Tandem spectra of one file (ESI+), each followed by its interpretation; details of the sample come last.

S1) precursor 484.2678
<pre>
(379.223,3)
(313.260,2)
(312.255,9) [C18H34NO3+]
(300.262,20)
(299.259,100) [C18H35O3+]
(225.222,7) [C15H29O+]
(184.074,4)
(173.020,8) [C3H10O6P+]
(155.010,15) [C3H8O5P+]
(109.100,3)
(106.049,2)
(98.984,6) [H4O4P+]
(95.085,2)
(88.039,8) [C3H6NO2+]
</pre>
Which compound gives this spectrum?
Ion formula C21H43NO9P+; adduct and structure open. Class: Glycerophospholipids. Eluted at 6.4 min.

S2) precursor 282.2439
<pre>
(265.236,16)
(264.233,100) [C17H30NO+]
(237.242,6)
(236.238,28) [C16H30N+]
(224.129,4)
(222.185,2)
(212.236,3)
(124.076,8) [C7H10NO+]
(121.100,3)
(110.060,35) [C6H8NO+]
(109.052,6)
(98.060,5) [C5H8NO+]
(96.044,4)
(95.086,3)
</pre>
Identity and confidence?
Ion formula C17H32NO2+; adduct and structure open. Eluted at 6.7 min.

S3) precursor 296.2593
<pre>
(279.251,16)
(278.248,100) [C18H32NO+]
(260.242,2)
(251.260,4)
(250.255,21)
(124.076,3)
(123.068,3)
(122.060,2)
(111.067,2)
(110.059,24) [C6H8NO+]
(109.052,5)
(98.060,3)
(96.079,2)
(96.043,5)
</pre>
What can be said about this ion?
Ion C18H34NO2+, likely [M+H]+ of C18H33NO2; structure open. Eluted at 7.1 min.

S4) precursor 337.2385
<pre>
(305.216,7)
(292.265,5)
(259.207,7) [C18H27O+]
(175.112,5) [C12H15O+]
(163.149,5)
(138.065,13)
(137.060,100) [C8H9O2+]
(125.060,7) [C7H9O2+]
(109.065,17) [C7H9O+]
</pre>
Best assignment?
Ion formula C20H33O4+; adduct and structure open. Eluted at 7.1 min.

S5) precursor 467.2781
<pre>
(465.303,3)
(299.255,12)
(173.022,10) [C3H10O6P+]
(156.013,4)
(155.011,100) [C3H8O5P+]
(121.103,3)
(109.101,5) [C8H13+]
(107.084,3)
(98.984,30) [H4O4P+]
(95.085,4) [C7H11+]
</pre>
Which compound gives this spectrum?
Ion C22H44O8P+, likely [M+H]+ of C22H43O8P; structure open. Class: Glycerophospholipids. Eluted at 7.1 min.

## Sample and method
Organism or sample type: Kyphosus vaigiensis
Mass spectrometer: maXis
Preparation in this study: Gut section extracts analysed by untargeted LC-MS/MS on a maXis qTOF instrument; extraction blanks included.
Treatment: mixed Sargassum and Gracilaria diet
Setting: farmed
Material: hindgut
Title: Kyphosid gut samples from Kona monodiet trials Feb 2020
